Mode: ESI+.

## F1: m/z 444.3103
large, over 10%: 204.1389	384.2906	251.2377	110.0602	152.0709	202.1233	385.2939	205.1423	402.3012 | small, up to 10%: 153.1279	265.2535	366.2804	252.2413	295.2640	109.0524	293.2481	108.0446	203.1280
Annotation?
Ion formula C27H42NO4+; adduct and structure open. (p = 0.96). Eluted at 29.3 min.
Peak formulas, by exact mass: m/z 110.0602 C6H8NO+; m/z 152.0709 C8H10NO2+; m/z 153.1279 C10H17O+; m/z 202.1233 C13H16NO+; m/z 204.1389 C13H18NO+; m/z 251.2377 C17H31O+; m/z 265.2535 C18H33O+; m/z 293.2481 C19H33O2+; m/z 295.2640 C19H35O2+; m/z 366.2804 C25H36NO+; m/z 384.2906 C25H38NO2+; m/z 402.3012 C25H40NO3+

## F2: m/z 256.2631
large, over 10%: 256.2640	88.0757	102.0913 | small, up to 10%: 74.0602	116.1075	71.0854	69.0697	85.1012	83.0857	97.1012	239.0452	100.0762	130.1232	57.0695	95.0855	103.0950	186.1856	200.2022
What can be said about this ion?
[M+H]+ of Palmitamide (C16H33NO); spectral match. CCCCCCCCCCCCCCCC(N)=O Chain isomers are possible. Eluted at 29.9 min.
Peak formulas, by exact mass: m/z 57.0695 C4H9+; m/z 69.0697 C5H9+; m/z 71.0854 C5H11+; m/z 74.0602 C3H8NO+; m/z 83.0857 C6H11+; m/z 85.1012 C6H13+; m/z 88.0757 C4H10NO+; m/z 97.1012 C7H13+; m/z 100.0762 C5H10NO+; m/z 102.0913 C5H12NO+; m/z 116.1075 C6H14NO+; m/z 130.1232 C7H16NO+; m/z 186.1856 C11H24NO+; m/z 256.2640 precursor

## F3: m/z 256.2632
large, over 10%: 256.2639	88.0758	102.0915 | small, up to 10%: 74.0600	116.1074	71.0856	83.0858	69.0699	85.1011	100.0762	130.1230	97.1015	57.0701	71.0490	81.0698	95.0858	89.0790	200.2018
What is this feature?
[M+H]+, C16H33NO, CCCCCCCCCCCCCCCC(N)=O, Palmitamide [level 2] Branching and double-bond position are not determined by this spectrum. Eluted at 30.0 min.
Peak formulas, by exact mass: m/z 57.0701 C4H9+; m/z 69.0699 C5H9+; m/z 71.0490 C4H7O+; m/z 71.0856 C5H11+; m/z 74.0600 C3H8NO+; m/z 81.0698 C6H9+; m/z 83.0858 C6H11+; m/z 85.1011 C6H13+; m/z 88.0758 C4H10NO+; m/z 97.1015 C7H13+; m/z 100.0762 C5H10NO+; m/z 102.0915 C5H12NO+; m/z 116.1074 C6H14NO+; m/z 130.1230 C7H16NO+; m/z 256.2639 precursor

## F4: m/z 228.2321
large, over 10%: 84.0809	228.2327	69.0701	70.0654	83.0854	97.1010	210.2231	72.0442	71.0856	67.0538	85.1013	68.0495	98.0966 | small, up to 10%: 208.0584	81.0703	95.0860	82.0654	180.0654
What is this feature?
Ion C14H30NO+, likely [M+H]+ of C14H29NO; structure open. (p = 0.92). Eluted at 29.5 min.
Peak formulas, by exact mass: m/z 67.0538 C5H7+; m/z 68.0495 C4H6N+; m/z 69.0701 C5H9+; m/z 70.0654 C4H8N+; m/z 71.0856 C5H11+; m/z 72.0442 C3H6NO+; m/z 81.0703 C6H9+; m/z 82.0654 C5H8N+; m/z 83.0854 C6H11+; m/z 84.0809 C5H10N+; m/z 85.1013 C6H13+; m/z 95.0860 C7H11+; m/z 97.1010 C7H13+; m/z 98.0966 C6H12N+; m/z 210.2231 C14H28N+; m/z 228.2327 precursor
Possible structures for C14H29NO [M+H]+ (probability): 14% N-tetradecylidenehydroxylamine, CCCCCCCCCCCCCC=NO; 86% not listed

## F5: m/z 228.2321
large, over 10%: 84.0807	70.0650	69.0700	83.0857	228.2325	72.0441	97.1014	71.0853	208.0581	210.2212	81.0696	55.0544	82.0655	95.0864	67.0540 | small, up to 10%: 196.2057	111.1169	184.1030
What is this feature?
Ion C14H30NO+, likely [M+H]+ of C14H29NO; structure open. (p = 0.82). Eluted at 29.5 min.
Peak formulas, by exact mass: m/z 55.0544 C4H7+; m/z 67.0540 C5H7+; m/z 69.0700 C5H9+; m/z 70.0650 C4H8N+; m/z 71.0853 C5H11+; m/z 72.0441 C3H6NO+; m/z 81.0696 C6H9+; m/z 82.0655 C5H8N+; m/z 83.0857 C6H11+; m/z 84.0807 C5H10N+; m/z 95.0864 C7H11+; m/z 97.1014 C7H13+; m/z 111.1169 C8H15+; m/z 196.2057 C13H26N+; m/z 210.2212 C14H28N+; m/z 228.2325 precursor

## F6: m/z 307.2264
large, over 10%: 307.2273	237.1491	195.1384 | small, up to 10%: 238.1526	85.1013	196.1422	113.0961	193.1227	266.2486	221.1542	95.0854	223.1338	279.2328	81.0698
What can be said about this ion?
Ion C19H31O3+, likely [M+H]+ of C19H30O3; structure open. (p = 0.92). Eluted at 29.6 min.
Peak formulas, by exact mass: m/z 85.1013 C6H13+; m/z 113.0961 C7H13O+; m/z 193.1227 C12H17O2+; m/z 195.1384 C12H19O2+; m/z 237.1491 C14H21O3+; m/z 307.2273 precursor

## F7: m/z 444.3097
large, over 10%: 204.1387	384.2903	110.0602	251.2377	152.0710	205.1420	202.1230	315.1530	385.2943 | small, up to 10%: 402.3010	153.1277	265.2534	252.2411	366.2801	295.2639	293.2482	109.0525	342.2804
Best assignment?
Ion formula C27H42NO4+; adduct and structure open. (p = 0.96). Eluted at 29.7 min.
Peak formulas, by exact mass: m/z 110.0602 C6H8NO+; m/z 152.0710 C8H10NO2+; m/z 153.1277 C10H17O+; m/z 202.1230 C13H16NO+; m/z 204.1387 C13H18NO+; m/z 251.2377 C17H31O+; m/z 265.2534 C18H33O+; m/z 295.2639 C19H35O2+; m/z 366.2801 C25H36NO+; m/z 384.2903 C25H38NO2+; m/z 402.3010 C25H40NO3+

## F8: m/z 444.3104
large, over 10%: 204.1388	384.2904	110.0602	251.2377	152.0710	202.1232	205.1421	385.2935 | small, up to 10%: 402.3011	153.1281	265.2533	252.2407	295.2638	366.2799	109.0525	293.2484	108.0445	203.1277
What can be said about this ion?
Ion formula C27H42NO4+; adduct and structure open. (p = 0.96). Eluted at 29.3 min.
Peak formulas, by exact mass: m/z 110.0602 C6H8NO+; m/z 152.0710 C8H10NO2+; m/z 153.1281 C10H17O+; m/z 202.1232 C13H16NO+; m/z 204.1388 C13H18NO+; m/z 251.2377 C17H31O+; m/z 265.2533 C18H33O+; m/z 295.2638 C19H35O2+; m/z 366.2799 C25H36NO+; m/z 384.2904 C25H38NO2+; m/z 402.3011 C25H40NO3+

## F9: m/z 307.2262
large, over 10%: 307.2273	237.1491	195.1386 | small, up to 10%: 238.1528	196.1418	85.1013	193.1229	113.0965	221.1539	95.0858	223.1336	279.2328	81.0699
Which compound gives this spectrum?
Ion formula C19H31O3+; adduct and structure open. (p = 0.95). Eluted at 29.6 min.
Peak formulas, by exact mass: m/z 85.1013 C6H13+; m/z 113.0965 C7H13O+; m/z 193.1229 C12H17O2+; m/z 195.1386 C12H19O2+; m/z 237.1491 C14H21O3+; m/z 307.2273 precursor

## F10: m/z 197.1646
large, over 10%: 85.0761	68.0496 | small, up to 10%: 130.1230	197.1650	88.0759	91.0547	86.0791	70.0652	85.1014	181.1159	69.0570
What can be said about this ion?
Ion formula C11H21N2O+; adduct and structure open. (p = 0.99). Eluted at 29.6 min.
Peak formulas, by exact mass: m/z 68.0496 C4H6N+; m/z 85.0761 C4H9N2+; m/z 88.0759 C4H10NO+; m/z 91.0547 C7H7+; m/z 130.1230 C7H16NO+; m/z 197.1650 precursor

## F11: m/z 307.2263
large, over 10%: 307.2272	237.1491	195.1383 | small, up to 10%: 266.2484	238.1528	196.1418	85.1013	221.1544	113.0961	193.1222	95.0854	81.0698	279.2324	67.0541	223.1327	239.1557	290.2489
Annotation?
Ion C19H31O3+, likely [M+H]+ of C19H30O3; structure open. (p = 0.91). Eluted at 29.6 min.
Peak formulas, by exact mass: m/z 85.1013 C6H13+; m/z 113.0961 C7H13O+; m/z 195.1383 C12H19O2+; m/z 221.1544 C14H21O2+; m/z 237.1491 C14H21O3+; m/z 307.2272 precursor

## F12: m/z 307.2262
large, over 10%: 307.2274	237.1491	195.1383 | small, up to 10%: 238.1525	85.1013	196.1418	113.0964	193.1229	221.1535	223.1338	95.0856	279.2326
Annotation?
Ion formula C19H31O3+; adduct and structure open. (p = 0.95). Eluted at 29.7 min.
Peak formulas, by exact mass: m/z 85.1013 C6H13+; m/z 113.0964 C7H13O+; m/z 193.1229 C12H17O2+; m/z 195.1383 C12H19O2+; m/z 237.1491 C14H21O3+; m/z 307.2274 precursor

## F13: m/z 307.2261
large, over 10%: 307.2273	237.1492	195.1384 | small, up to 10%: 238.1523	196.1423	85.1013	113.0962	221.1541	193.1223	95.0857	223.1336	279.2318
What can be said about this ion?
Ion C19H31O3+, likely [M+H]+ of C19H30O3; structure open. (p = 0.92). Eluted at 29.7 min.
Peak formulas, by exact mass: m/z 85.1013 C6H13+; m/z 113.0962 C7H13O+; m/z 193.1223 C12H17O2+; m/z 195.1384 C12H19O2+; m/z 221.1541 C14H21O2+; m/z 237.1492 C14H21O3+; m/z 307.2273 precursor

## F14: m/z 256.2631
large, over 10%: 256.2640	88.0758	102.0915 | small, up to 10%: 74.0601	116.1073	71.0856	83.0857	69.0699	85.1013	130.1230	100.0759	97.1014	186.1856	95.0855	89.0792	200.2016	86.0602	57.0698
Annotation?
Putatively Palmitamide (C16H33NO, [M+H]+): CCCCCCCCCCCCCCCC(N)=O Lipid shorthand: FA 16:0 amide. The spectrum does not place double bonds or branches. Eluted at 30.0 min.
Peak formulas, by exact mass: m/z 57.0698 C4H9+; m/z 69.0699 C5H9+; m/z 71.0856 C5H11+; m/z 74.0601 C3H8NO+; m/z 83.0857 C6H11+; m/z 85.1013 C6H13+; m/z 86.0602 C4H8NO+; m/z 88.0758 C4H10NO+; m/z 97.1014 C7H13+; m/z 100.0759 C5H10NO+; m/z 102.0915 C5H12NO+; m/z 116.1073 C6H14NO+; m/z 130.1230 C7H16NO+; m/z 186.1856 C11H24NO+; m/z 256.2640 precursor

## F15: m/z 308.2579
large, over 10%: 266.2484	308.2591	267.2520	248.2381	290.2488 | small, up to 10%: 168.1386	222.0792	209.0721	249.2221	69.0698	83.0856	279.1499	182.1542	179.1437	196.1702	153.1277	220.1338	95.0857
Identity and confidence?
Ion formula C19H34NO2+; adduct and structure open. (p = 0.99). Eluted at 29.4 min.
Peak formulas, by exact mass: m/z 69.0698 C5H9+; m/z 83.0856 C6H11+; m/z 168.1386 C10H18NO+; m/z 179.1437 C12H19O+; m/z 182.1542 C11H20NO+; m/z 196.1702 C12H22NO+; m/z 248.2381 C17H30N+; m/z 249.2221 C17H29O+; m/z 266.2484 C17H32NO+; m/z 290.2488 C19H32NO+; m/z 308.2591 precursor

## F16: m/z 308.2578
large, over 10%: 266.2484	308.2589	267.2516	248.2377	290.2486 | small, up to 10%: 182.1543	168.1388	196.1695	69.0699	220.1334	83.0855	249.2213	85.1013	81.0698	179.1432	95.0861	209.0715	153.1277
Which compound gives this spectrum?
Ion formula C19H34NO2+; adduct and structure open. (p = 0.99). Eluted at 29.5 min.
Peak formulas, by exact mass: m/z 69.0699 C5H9+; m/z 83.0855 C6H11+; m/z 85.1013 C6H13+; m/z 168.1388 C10H18NO+; m/z 182.1543 C11H20NO+; m/z 196.1695 C12H22NO+; m/z 248.2377 C17H30N+; m/z 249.2213 C17H29O+; m/z 266.2484 C17H32NO+; m/z 290.2486 C19H32NO+; m/z 308.2589 precursor

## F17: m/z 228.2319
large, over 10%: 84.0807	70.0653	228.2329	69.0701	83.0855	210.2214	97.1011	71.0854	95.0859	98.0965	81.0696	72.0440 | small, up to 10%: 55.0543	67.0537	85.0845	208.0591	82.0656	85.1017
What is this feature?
Ion C14H30NO+, likely [M+H]+ of C14H29NO; structure open. (p = 0.93). Eluted at 29.5 min.
Peak formulas, by exact mass: m/z 55.0543 C4H7+; m/z 67.0537 C5H7+; m/z 69.0701 C5H9+; m/z 70.0653 C4H8N+; m/z 71.0854 C5H11+; m/z 72.0440 C3H6NO+; m/z 81.0696 C6H9+; m/z 82.0656 C5H8N+; m/z 83.0855 C6H11+; m/z 84.0807 C5H10N+; m/z 85.1017 C6H13+; m/z 95.0859 C7H11+; m/z 97.1011 C7H13+; m/z 98.0965 C6H12N+; m/z 210.2214 C14H28N+; m/z 228.2329 precursor
Possible structures for C14H29NO [M+H]+ (probability): 14% N-tetradecylidenehydroxylamine, CCCCCCCCCCCCCC=NO; 86% not listed

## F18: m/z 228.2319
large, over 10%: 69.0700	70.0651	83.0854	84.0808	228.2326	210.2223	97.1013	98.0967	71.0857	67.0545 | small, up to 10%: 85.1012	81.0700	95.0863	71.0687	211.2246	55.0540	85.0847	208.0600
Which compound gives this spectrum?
Ion C14H30NO+, likely [M+H]+ of C14H29NO; structure open. (p = 0.84). Eluted at 30.0 min.
Peak formulas, by exact mass: m/z 55.0540 C4H7+; m/z 67.0545 C5H7+; m/z 69.0700 C5H9+; m/z 70.0651 C4H8N+; m/z 71.0857 C5H11+; m/z 81.0700 C6H9+; m/z 83.0854 C6H11+; m/z 84.0808 C5H10N+; m/z 85.1012 C6H13+; m/z 95.0863 C7H11+; m/z 97.1013 C7H13+; m/z 98.0967 C6H12N+; m/z 210.2223 C14H28N+; m/z 228.2326 precursor

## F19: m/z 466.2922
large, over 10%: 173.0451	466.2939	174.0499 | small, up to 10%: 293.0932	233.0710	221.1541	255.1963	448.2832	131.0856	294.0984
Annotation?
Ion formula C27H41NNaO4+; adduct and structure open. This ion alone may not settle the call. (p = 0.94). Eluted at 29.3 min.
Peak formulas, by exact mass: m/z 173.0451 C8H8NNaO2+•; m/z 466.2939 precursor

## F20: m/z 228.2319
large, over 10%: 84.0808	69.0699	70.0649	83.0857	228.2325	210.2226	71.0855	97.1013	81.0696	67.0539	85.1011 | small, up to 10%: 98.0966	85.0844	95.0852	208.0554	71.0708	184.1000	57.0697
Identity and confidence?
Ion C14H30NO+, likely [M+H]+ of C14H29NO; structure open. (p = 0.92). Eluted at 30.0 min.
Peak formulas, by exact mass: m/z 57.0697 C4H9+; m/z 67.0539 C5H7+; m/z 69.0699 C5H9+; m/z 70.0649 C4H8N+; m/z 71.0855 C5H11+; m/z 81.0696 C6H9+; m/z 83.0857 C6H11+; m/z 84.0808 C5H10N+; m/z 85.1011 C6H13+; m/z 95.0852 C7H11+; m/z 97.1013 C7H13+; m/z 98.0966 C6H12N+; m/z 210.2226 C14H28N+; m/z 228.2325 precursor
Possible structures for C14H29NO [M+H]+ (probability): 14% N-tetradecylidenehydroxylamine, CCCCCCCCCCCCCC=NO; 86% not listed

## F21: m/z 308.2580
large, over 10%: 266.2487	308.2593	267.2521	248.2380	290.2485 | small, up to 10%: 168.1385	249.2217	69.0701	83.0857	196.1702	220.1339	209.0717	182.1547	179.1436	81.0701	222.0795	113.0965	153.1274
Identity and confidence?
Ion formula C19H34NO2+; adduct and structure open. (p = 0.99). Eluted at 29.5 min.
Peak formulas, by exact mass: m/z 69.0701 C5H9+; m/z 83.0857 C6H11+; m/z 168.1385 C10H18NO+; m/z 182.1547 C11H20NO+; m/z 196.1702 C12H22NO+; m/z 248.2380 C17H30N+; m/z 249.2217 C17H29O+; m/z 266.2487 C17H32NO+; m/z 290.2485 C19H32NO+; m/z 308.2593 precursor

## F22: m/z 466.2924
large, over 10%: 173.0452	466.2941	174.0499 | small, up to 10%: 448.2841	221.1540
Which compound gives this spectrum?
Ion formula C27H41NNaO4+; adduct and structure open. This ion alone may not settle the call. (p = 0.94). Eluted at 29.4 min.
Peak formulas, by exact mass: m/z 173.0452 C8H8NNaO2+•; m/z 466.2941 precursor

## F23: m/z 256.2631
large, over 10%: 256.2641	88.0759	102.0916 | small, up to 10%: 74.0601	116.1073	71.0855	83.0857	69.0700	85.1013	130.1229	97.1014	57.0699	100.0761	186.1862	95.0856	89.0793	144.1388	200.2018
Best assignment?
Neutral formula C16H33NO ([M+H]+); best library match Palmitamide, SMILES CCCCCCCCCCCCCCCC(N)=O. Branching and double-bond position are not determined by this spectrum. Eluted at 30.0 min.
Peak formulas, by exact mass: m/z 57.0699 C4H9+; m/z 69.0700 C5H9+; m/z 71.0855 C5H11+; m/z 74.0601 C3H8NO+; m/z 83.0857 C6H11+; m/z 85.1013 C6H13+; m/z 88.0759 C4H10NO+; m/z 97.1014 C7H13+; m/z 100.0761 C5H10NO+; m/z 102.0916 C5H12NO+; m/z 116.1073 C6H14NO+; m/z 130.1229 C7H16NO+; m/z 144.1388 C8H18NO+; m/z 186.1862 C11H24NO+; m/z 256.2641 precursor

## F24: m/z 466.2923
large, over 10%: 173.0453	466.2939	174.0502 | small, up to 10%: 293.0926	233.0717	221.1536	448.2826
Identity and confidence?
Ion formula C27H41NNaO4+; adduct and structure open. This ion alone may not settle the call. (p = 0.94). Eluted at 29.3 min.
Peak formulas, by exact mass: m/z 173.0453 C8H8NNaO2+•; m/z 466.2939 precursor

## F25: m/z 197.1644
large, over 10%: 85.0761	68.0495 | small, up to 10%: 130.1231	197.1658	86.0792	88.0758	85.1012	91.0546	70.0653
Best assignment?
Ion formula C11H21N2O+; adduct and structure open. (p = 0.99). Eluted at 29.6 min.
Peak formulas, by exact mass: m/z 68.0495 C4H6N+; m/z 85.0761 C4H9N2+; m/z 88.0758 C4H10NO+; m/z 130.1231 C7H16NO+; m/z 197.1658 precursor

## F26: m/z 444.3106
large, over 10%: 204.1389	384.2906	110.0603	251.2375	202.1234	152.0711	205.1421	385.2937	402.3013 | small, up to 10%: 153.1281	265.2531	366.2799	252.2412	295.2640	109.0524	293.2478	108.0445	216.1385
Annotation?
Ion formula C27H42NO4+; adduct and structure open. (p = 0.96). Eluted at 29.4 min.
Peak formulas, by exact mass: m/z 110.0603 C6H8NO+; m/z 152.0711 C8H10NO2+; m/z 153.1281 C10H17O+; m/z 202.1234 C13H16NO+; m/z 204.1389 C13H18NO+; m/z 251.2375 C17H31O+; m/z 265.2531 C18H33O+; m/z 295.2640 C19H35O2+; m/z 366.2799 C25H36NO+; m/z 384.2906 C25H38NO2+; m/z 402.3013 C25H40NO3+

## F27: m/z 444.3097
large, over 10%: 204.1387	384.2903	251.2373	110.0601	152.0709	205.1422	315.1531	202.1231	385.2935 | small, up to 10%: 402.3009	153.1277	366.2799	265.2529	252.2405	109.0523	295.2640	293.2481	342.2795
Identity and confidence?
Ion formula C27H42NO4+; adduct and structure open. (p = 0.96). Eluted at 29.7 min.
Peak formulas, by exact mass: m/z 110.0601 C6H8NO+; m/z 152.0709 C8H10NO2+; m/z 153.1277 C10H17O+; m/z 202.1231 C13H16NO+; m/z 204.1387 C13H18NO+; m/z 251.2373 C17H31O+; m/z 265.2529 C18H33O+; m/z 366.2799 C25H36NO+; m/z 384.2903 C25H38NO2+; m/z 402.3009 C25H40NO3+

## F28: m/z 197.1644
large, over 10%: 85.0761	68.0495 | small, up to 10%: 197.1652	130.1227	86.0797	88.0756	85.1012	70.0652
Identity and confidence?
Ion formula C11H21N2O+; adduct and structure open. (p = 0.99). Eluted at 29.7 min.
Peak formulas, by exact mass: m/z 68.0495 C4H6N+; m/z 85.0761 C4H9N2+; m/z 88.0756 C4H10NO+; m/z 130.1227 C7H16NO+; m/z 197.1652 precursor

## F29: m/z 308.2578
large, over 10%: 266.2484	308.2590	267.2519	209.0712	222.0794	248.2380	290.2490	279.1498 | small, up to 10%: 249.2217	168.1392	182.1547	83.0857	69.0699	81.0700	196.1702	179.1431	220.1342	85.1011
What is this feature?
Ion formula C19H34NO2+; adduct and structure open. (p = 0.99). Eluted at 29.4 min.
Peak formulas, by exact mass: m/z 69.0699 C5H9+; m/z 81.0700 C6H9+; m/z 83.0857 C6H11+; m/z 168.1392 C10H18NO+; m/z 182.1547 C11H20NO+; m/z 196.1702 C12H22NO+; m/z 248.2380 C17H30N+; m/z 249.2217 C17H29O+; m/z 266.2484 C17H32NO+; m/z 290.2490 C19H32NO+; m/z 308.2590 precursor

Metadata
Organism or sample type: Pseudomonas aurantiaca
Instrument: maXis
Preparation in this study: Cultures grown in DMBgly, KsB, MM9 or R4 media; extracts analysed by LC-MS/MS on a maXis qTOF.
Medium: KsB
Strain: PB-St2
Study: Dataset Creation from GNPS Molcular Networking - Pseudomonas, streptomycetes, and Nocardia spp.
Tags: paired omics, Pseudomonas, Nocardia, Streptomycetes
